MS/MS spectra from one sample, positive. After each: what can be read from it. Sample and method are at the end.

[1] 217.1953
strong (>30%): 217.1953 [C16H25+ (precursor)]
medium (5-30%): 81.0701 [C6H9+] 93.0700 [C7H9+] 95.0855 [C7H11+] 105.0698 [C8H9+] 107.0857 [C8H11+] 109.1014 [C8H13+] 119.0855 [C9H11+ (C7H14 lost)] 121.1010 [C9H13+ (C7H12 lost)] 133.1010 [C10H13+ (C6H12 lost)] 135.1170 [C10H15+ (C6H10 lost)] 147.1175 [C11H15+ (C5H10 lost)] 157.1008 159.1175 [C12H15+ (C4H10 lost)] 161.1320 [C12H17+ (C4H8 lost)] 175.1487 [C13H19+ (C3H6 lost)] 199.1476
weak (<5%): 67.0547 [C5H7+] 69.0701 [C5H9+] 75.8860 78.0595 83.0863 [C6H11+] 91.0543 [C7H7+] 107.8699 123.1164 [C9H15+ (C7H10 lost)] 143.0860 171.1165 189.1641 [C14H21+ (C2H4 lost)]
Assignment: Ion formula C16H25+; adduct and structure open. It comes off at 4.5 min.

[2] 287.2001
strong (>30%): 287.1996 [C19H27O2+ (precursor)]
medium (5-30%): 64.0898 81.0700 [C6H9+] 95.0858 [C7H11+] 105.0700 [C8H9+] 107.0859 [C8H11+] 131.0856 [C10H11+] 143.0852 [C11H11+] 145.1011 [C11H13+] 159.1178 [C12H15+] 173.1338 202.0857 241.1964 246.1818 269.1899 [C19H25O+ (H2O lost)]
weak (<5%): 121.1003 [C9H13+]
Assignment: Ion formula C19H27O2+; adduct and structure open. It comes off at 4.6 min.
Chance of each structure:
  CC12CCC3C(CC=C4C(O)CCCC43CO)C1CCC2=O as [M+H-H2O]+ (6%)
  CC12CCC(=O)CC1CCC1C2=CCC2(C)C(=O)CCC12 as [M+H]+ (in silico) (4%)
  CC12CCC3C(CCC4CC(=O)CCC43C)C1=CCC2=O as [M+H]+ (3%)
  not listed (87%)

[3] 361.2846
strong (>30%): 72.0811 [C4H10N+] 344.2585 [C22H34NO2+ (NH3 lost)] 361.2851 [C22H37N2O2+ (precursor)]
medium (5-30%): 67.0546 [C5H7+] 69.0702 [C5H9+] 70.0654 [C4H8N+] 81.0701 [C6H9+] 95.0854 [C7H11+] 109.1012 [C8H13+] 123.1167 [C9H15+] 129.0697 [C10H9+] 135.0802 [C9H11O+] 147.0804 [C10H11O+] 151.0755 [C9H11O2+] 157.1011 [C12H13+] 161.0960 [C11H13O+] 163.0754 [C10H11O2+] 171.1166 [C13H15+] 175.0754 [C11H11O2+] 175.1118 [C12H15O+] 185.0966 [C13H13O+] 203.1065 [C13H15O2+] 227.1793 [C17H23+] 245.1902 [C17H25O+] 255.1743 273.1848 [C18H25O2+ (C4H12N2 lost)] 290.2112 [C18H28NO2+ (C4H9N lost)] 345.2610
Assignment: Ion formula C22H37N2O2+; adduct and structure open. It comes off at 4.6 min.

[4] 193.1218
strong (>30%): 119.0856 [C9H11+ (C3H6O2 lost)] 133.1012 [C10H13+ (C2H4O2 lost)] 135.0441 [C8H7O2+ (C4H10 lost)] 147.1168 [C11H15+ (CH2O2 lost)] 152.1071
medium (5-30%): 55.0547 [C4H7+] 58.0656 91.0544 [C7H7+] 93.0699 [C7H9+] 99.0441 [C5H7O2+ (C7H10 lost)] 105.0699 [C8H9+ (C4H8O2 lost)] 175.1120 [C12H15O+ (H2O lost)] 175.1481 178.0780 180.1027 193.1218 [C12H17O2+ (precursor)]
weak (<5%): 79.0544 95.0854 107.0857 109.1013 133.0646 [C9H9O+ (C3H8O lost)] 134.1050 135.1170 138.8570 157.1010 161.0600 173.1655 179.0852
Assignment: Ion formula C12H17O2+; adduct and structure open. It comes off at 4.6 min.

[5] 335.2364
strong (>30%): 209.1325 [C16H17+] 227.1431 [C16H19O+] 317.2262 [C24H29+ (H2O lost)] 335.2367 [C24H31O+ (precursor)]
medium (5-30%): 85.0649 [C5H9O+] 93.0699 [C7H9+] 95.0855 [C7H11+] 119.0856 [C9H11+] 157.1013 [C12H13+] 169.1010 [C13H13+] 183.1169 [C14H15+] 197.1324 [C15H17+] 199.1480 [C15H19+] 211.1479 [C16H19+] 223.1481 [C17H19+] 225.1635 [C17H21+] 235.1481 [C18H19+] 253.1585 [C18H21O+ (C6H10 lost)] 261.1636 [C20H21+ (C4H10O lost)] 275.1791 [C21H23+ (C3H8O lost)] 279.1739 [C20H23O+ (C4H8 lost)] 291.2101 [C22H27+ (C2H4O lost)] 293.2259 [C22H29+ (C2H2O lost)]
weak (<5%): 159.1167 [C12H15+] 210.1357 249.1638 [C19H21+ (C5H10O lost)] 263.1792 [C20H23+ (C4H8O lost)] 318.2295
Assignment: Tentative composition C24H31O+. Possibly formed in the source. It comes off at 4.6 min.

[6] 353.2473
strong (>30%): 235.1483 [C18H19+] 253.1588 [C18H21O+] 271.1691 [C18H23O2+ (C6H10 lost)] 335.2368 [C24H31O+ (H2O lost)] 353.2479 [C24H33O2+ (precursor)]
medium (5-30%): 83.0857 [C6H11+] 93.0699 [C7H9+] 95.0856 [C7H11+] 143.0856 [C11H11+] 145.1013 [C11H13+] 157.1012 [C12H13+] 169.1011 [C13H13+] 171.1170 [C13H15+] 183.1168 [C14H15+] 185.1317 [C14H17+] 197.1324 [C15H17+] 199.1485 [C15H19+] 209.1327 [C16H17+] 211.1486 [C16H19+] 223.1483 [C17H19+] 225.1639 [C17H21+] 227.1436 [C16H19O+] 243.1382 [C16H19O2+] 245.1536 [C16H21O2+] 249.1634 [C19H21+] 285.1847 [C19H25O2+ (C5H8 lost)] 297.1846 [C20H25O2+ (C4H8 lost)] 317.2262 [C24H29+ (2 H2O lost)]
Assignment: Ion formula C24H33O2+; adduct and structure open. Class: Steroids and steroid derivatives. It comes off at 4.6 min.

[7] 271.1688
strong (>30%): 143.0856 [C11H11+] 235.1483 [C18H19+ (2 H2O lost)] 253.1586 [C18H21O+ (H2O lost)]
medium (5-30%): 95.0856 [C7H11+] 101.0597 [C5H9O2+] 123.0805 [C8H11O+] 145.1012 [C11H13+] 155.0856 [C12H11+] 157.1013 [C12H13+] 169.1014 [C13H13+] 170.1091 [C13H14+•] 171.1170 [C13H15+] 183.1167 [C14H15+ (C4H8O2 lost)] 193.1013 [C15H13+ (C3H10O2 lost)] 209.1327 [C16H17+ (C2H6O2 lost)] 211.1483 [C16H19+ (C2H4O2 lost)] 220.1250 225.1641 [C17H21+ (CH2O2 lost)] 236.1516 271.1681 [C18H23O2+ (precursor)]
weak (<5%): 55.0548 [C4H7+] 81.0701 [C6H9+] 85.0650 [C5H9O+] 128.0619 144.0891 195.1169 [C15H15+ (C3H8O2 lost)] 197.1324 [C15H17+ (C3H6O2 lost)] 207.1168
Assignment: Ion formula C18H23O2+; adduct and structure open. It comes off at 4.6 min.

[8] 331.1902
strong (>30%): 147.1169 [C11H15+] 193.1223 [C12H17O2+] 203.1067 [C13H15O2+] 285.1839 [C19H25O2+ (CH2O2 lost)] 331.1903 [C20H27O4+ (precursor)]
medium (5-30%): 65.9438 95.0863 [C7H11+] 133.1028 153.0897 157.1010 [C12H13+] 211.1488 [C16H19+] 228.0490 239.1786 [C18H23+ (C2H4O4 lost)] 295.1707 313.1784
Assignment: Ion formula C20H27O4+; adduct and structure open. It comes off at 4.6 min.
Chance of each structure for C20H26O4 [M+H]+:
  CC(C(=O)O)c1ccc2c(c1)CCC1C(C)(C(=O)O)CCCC21C (22%)
  15-Hydroxy-7-oxodehydroabietic acid, CC(C)(O)c1ccc2c(c1)C(=O)CC1C(C)(C(=O)O)CCCC21C (5%)
  not listed (73%)

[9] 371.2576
strong (>30%): 353.2476 [C24H33O2+ (H2O lost)] 371.2581 [C24H35O3+ (precursor)]
medium (5-30%): 93.0699 [C7H9+] 107.0855 [C8H11+] 111.0804 [C7H11O+] 119.0855 [C9H11+] 145.1009 [C11H13+] 157.1012 [C12H13+] 159.1168 [C12H15+] 185.1324 [C14H17+] 197.1324 [C15H17+] 199.1479 [C15H19+] 209.1322 [C16H17+] 211.1482 [C16H19+] 227.1430 [C16H19O+] 261.1848 [C17H25O2+] 317.2260 [C24H29+ (3 H2O lost)] 335.2368 [C24H31O+ (2 H2O lost)] 354.2517
weak (<5%): 81.0700 [C6H9+] 95.0854 [C7H11+] 133.1012 [C10H13+] 147.1166 [C11H15+] 171.1170 [C13H15+] 183.1170 [C14H15+] 213.1638 [C16H21+] 225.1637 [C17H21+] 229.1588 [C16H21O+]
Assignment: Ion formula C24H35O3+; adduct and structure open. Class: Steroids and steroid derivatives. It comes off at 4.7 min.

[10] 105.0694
strong (>30%): 105.0699 [C8H9+ (precursor)]
medium (5-30%): 79.0544 [C6H7+ (C2H2 lost)] 103.0542
weak (<5%): 51.0235 53.0391 [C4H5+ (C4H4 lost)] 77.0385 80.0577 81.0335 95.0491
Assignment: Ion formula C8H9+; adduct and structure open. It comes off at 4.7 min.

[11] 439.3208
strong (>30%): 81.0703 [C6H9+] 95.0857 [C7H11+] 107.0853 [C8H11+] 109.1012 [C8H13+] 119.0856 [C9H11+] 121.1012 [C9H13+] 133.1009 [C10H13+] 145.1012 [C11H13+] 147.1166 [C11H15+] 159.1167 [C12H15+] 161.1325 [C12H17+] 173.1325 [C13H17+] 187.1481 [C14H19+] 439.3213 [C29H43O3+ (precursor)]
medium (5-30%): 91.0543 [C7H7+] 93.0701 [C7H9+] 105.0703 [C8H9+] 123.1167 [C9H15+] 131.0853 [C10H11+] 135.1173 [C10H15+] 157.1012 [C12H13+] 163.1484 [C12H19+] 171.1168 [C13H15+] 175.1479 [C13H19+] 185.1321 [C14H17+] 189.1272 [C13H17O+] 199.1467 201.1638 [C15H21+]
Assignment: Ion formula C29H43O3+; adduct and structure open. It comes off at 4.7 min.

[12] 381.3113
strong (>30%): 72.0810 [C4H10N+] 381.3102 [C22H41N2O3+ (precursor)]
medium (5-30%): 81.0702 [C6H9+] 95.0858 [C7H11+] 107.0857 [C8H11+] 113.0596 [C6H9O2+] 149.1324 [C11H17+] 223.2059 [C15H27O+] 346.2744 [C22H36NO2+ (H2O + NH3 lost)] 363.3003 [C22H39N2O2+ (H2O lost)] 364.2854 [C22H38NO3+ (NH3 lost)]
weak (<5%): 67.0543 [C5H7+] 69.0705 [C5H9+] 83.0854 [C6H11+] 93.0697 [C7H9+] 109.1010 [C8H13+] 119.0856 [C9H11+] 121.1011 [C9H13+] 135.1169 [C10H15+] 145.1003 [C11H13+] 149.0971 [C10H13O+] 161.1334 [C12H17+] 163.1481 [C12H19+] 189.1627 193.1239 247.2051 [C17H27O+] 275.1993 366.0669
Assignment: Ion formula C22H41N2O3+; adduct and structure open. It comes off at 4.8 min.

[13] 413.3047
strong (>30%): 81.0701 [C6H9+] 95.0855 [C7H11+] 97.1012 [C7H13+] 107.0854 [C8H11+] 109.1013 [C8H13+] 118.0864 119.0857 [C9H11+] 123.0801 [C8H11O+] 133.1010 [C10H13+] 145.1011 [C11H13+] 147.1169 [C11H15+] 159.1168 [C12H15+] 161.1322 [C12H17+] 173.1327 [C13H17+] 187.1484 [C14H19+] 229.1585 [C16H21O+] 303.2304 395.2949 [C27H39O2+ (H2O lost)] 413.3061 [C27H41O3+ (precursor)]
medium (5-30%): 105.0700 [C8H9+] 121.1011 [C9H13+] 157.1014 [C12H13+] 171.1172 [C13H15+] 199.1483 [C15H19+] 243.1740 [C17H23O+] 269.1897 [C19H25O+] 271.2050 [C19H27O+] 377.2841 [C27H37O+ (2 H2O lost)]
Assignment: Ion formula C27H41O3+; adduct and structure open. Class: Steroids and steroid derivatives. It comes off at 4.8 min.
Chance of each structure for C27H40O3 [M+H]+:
  Calcipotriol, C=C1C(=CC=C2CCCC3(C)C2CCC3C(C)C=CC(O)C2CC2)CC(O)CC1O (10%)
  not listed (90%)

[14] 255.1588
strong (>30%): 195.1380 [C12H19O2+ (C2H4O2 lost)]
medium (5-30%): 57.0705 [C4H9+] 95.0856 [C7H11+] 109.1012 [C8H13+] 137.0963 [C9H13O+] 139.0757 [C8H11O2+] 149.1327 [C11H17+] 151.1484 [C11H19+] 167.1432 [C11H19O+ (C3H4O3 lost)]
weak (<5%): 55.0357 83.0857 107.0854 125.0963 145.1016 [C11H13+] 159.1166 [C12H15+ (C2H8O4 lost)] 191.1434 192.1059 193.1584 237.1483
Assignment: Ion formula C14H23O4+; adduct and structure open. It comes off at 4.8 min.

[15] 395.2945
strong (>30%): 109.1014 [C8H13+] 145.1012 [C11H13+] 395.2945 [C27H39O2+ (precursor)]
medium (5-30%): 69.0435 69.0705 [C5H9+] 81.0701 [C6H9+] 95.0856 [C7H11+] 105.0698 [C8H9+] 133.1012 [C10H13+] 149.1322 [C11H17+] 157.1014 [C12H13+] 159.1163 [C12H15+] 161.0960 [C11H13O+] 161.1324 [C12H17+] 169.1010 [C13H13+] 171.1179 185.1317 [C14H17+] 187.1481 [C14H19+] 197.1336 211.1483 [C16H19+] 239.1801 [C18H23+] 253.1956 [C19H25+] 269.1902 [C19H25O+] 297.2198 377.2838 [C27H37O+ (H2O lost)]
Assignment: Ion formula C27H39O2+; adduct and structure open. Class: Steroids and steroid derivatives. It comes off at 4.8 min.

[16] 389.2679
strong (>30%): 371.2582 [C24H35O3+ (H2O lost)] 389.2686 [C24H37O4+ (precursor)]
medium (5-30%): 81.0702 [C6H9+] 93.0695 [C7H9+] 95.0854 [C7H11+] 105.0700 [C8H9+] 107.0854 [C8H11+] 119.0855 [C9H11+] 121.1011 [C9H13+] 123.0802 [C8H11O+] 131.0857 [C10H11+] 133.1009 [C10H13+] 135.1172 [C10H15+] 141.0911 [C8H13O2+] 145.1011 [C11H13+] 147.1166 [C11H15+] 157.1011 [C12H13+] 159.1171 [C12H15+] 161.1324 [C12H17+] 163.1118 [C11H15O+] 171.1166 [C13H15+] 173.1323 [C13H17+] 175.1118 [C12H15O+] 177.1274 [C12H17O+] 185.1325 [C14H17+] 213.1637 [C16H21+] 335.2376 [C24H31O+ (3 H2O lost)] 353.2474 [C24H33O2+ (2 H2O lost)]
Assignment: Ion formula C24H37O4+; adduct and structure open. Class: Steroids and steroid derivatives. It comes off at 4.9 min.

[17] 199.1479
strong (>30%): 157.1014 [C12H13+ (C3H6 lost)] 199.1481 [C15H19+ (precursor)]
medium (5-30%): 74.0967 100.0756 143.0856 [C11H11+ (C4H8 lost)] 171.1169 [C13H15+ (C2H4 lost)]
weak (<5%): 50.9939 71.9973 105.0695 [C8H9+ (C7H10 lost)] 129.0697 [C10H9+ (C5H10 lost)] 170.1094 [C13H14+•]
Assignment: Ion formula C15H19+; adduct and structure open. It comes off at 4.9 min.

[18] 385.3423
strong (>30%): 72.0811 [C4H10N+] 350.3054 [C22H40NO2+ (H2O + NH3 lost)] 367.3328 [C22H43N2O2+ (H2O lost)] 385.3460 [C22H45N2O3+ (precursor)]
medium (5-30%): 67.0546 [C5H7+] 81.0699 [C6H9+] 95.0856 [C7H11+] 107.0853 [C8H11+] 109.1011 [C8H13+] 121.1012 [C9H13+]
weak (<5%): 55.0548 69.0702 70.0654 73.0651 83.0856 [C6H11+] 93.0698 113.0960 119.0863 135.1169 145.1013 147.1167 159.1167 175.1480 221.9649 293.1357 349.2905 351.3099 368.3345
Assignment: Likely formula C22H44N2O3 ([M+H]+, ion C22H45N2O3+). It comes off at 4.9 min.

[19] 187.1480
strong (>30%): 145.1011 [C11H13+ (C3H6 lost)] 187.1481 [C14H19+ (precursor)]
medium (5-30%): 117.0699 [C9H9+ (C5H10 lost)] 119.0854 [C9H11+ (C5H8 lost)] 131.0855 [C10H11+ (C4H8 lost)] 159.1169 [C12H15+ (C2H4 lost)]
weak (<5%): 67.0545 69.0702 79.0542 81.0701 [C6H9+] 83.0854 88.0216 91.0542 93.0700 [C7H9+ (C7H10 lost)] 95.0855 [C7H11+ (C7H8 lost)] 105.0697 [C8H9+ (C6H10 lost)] 107.0853 [C8H11+ (C6H8 lost)] 109.1012 109.8690 133.1012 [C10H13+ (C4H6 lost)] 143.0854 [C11H11+ (C3H8 lost)] 144.0928 157.1011 158.1083 172.1248
Assignment: Ion formula C14H19+; adduct and structure open. Possibly formed in the source. It comes off at 4.9 min.

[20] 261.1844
strong (>30%): 119.0854 [C9H11+] 133.1012 [C10H13+] 147.1168 [C11H15+] 201.1640 [C15H21+ (C2H4O2 lost)] 261.1848 [C17H25O2+ (precursor)]
medium (5-30%): 55.0547 [C4H7+] 81.0701 [C6H9+] 93.0698 [C7H9+] 95.0855 [C7H11+] 99.0440 [C5H7O2+] 101.0594 [C5H9O2+] 105.0699 [C8H9+] 107.0856 [C8H11+] 109.1010 [C8H13+] 121.1006 [C9H13+] 131.0854 [C10H11+] 145.1012 [C11H13+] 157.1014 [C12H13+] 159.1171 [C12H15+] 161.1327 [C12H17+] 173.1325 [C13H17+ (C4H8O2 lost)] 183.1168 [C14H15+ (C3H10O2 lost)] 187.1117 [C13H15O+ (C4H10O lost)] 187.1482 [C14H19+ (C3H6O2 lost)] 197.1324 [C15H17+ (C2H8O2 lost)] 201.1269 [C14H17O+ (C3H8O lost)] 225.1640 [C17H21+ (2 H2O lost)] 243.1741 [C17H23O+ (H2O lost)]
Assignment: Ion formula C17H25O2+; adduct and structure open. It comes off at 4.9 min.

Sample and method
Source: Mus musculus
Instrument: Q Exactive
Study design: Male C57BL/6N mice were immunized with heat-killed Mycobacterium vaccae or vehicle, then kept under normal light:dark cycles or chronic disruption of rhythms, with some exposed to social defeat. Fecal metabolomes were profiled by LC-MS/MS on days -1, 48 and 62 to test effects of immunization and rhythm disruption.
Latitude and longitude as deposited: 40.10 N, 107.25 W
Setting: normal light:dark cycle
Time: day 48
Social defeat: SHC
Material: feces
Treatment: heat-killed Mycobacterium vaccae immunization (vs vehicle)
Strain: C57BL/6N
Method: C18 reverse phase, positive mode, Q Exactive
Title: ONR Primary - Stool
Keywords: GNPS, stool, sleep, metabolomics
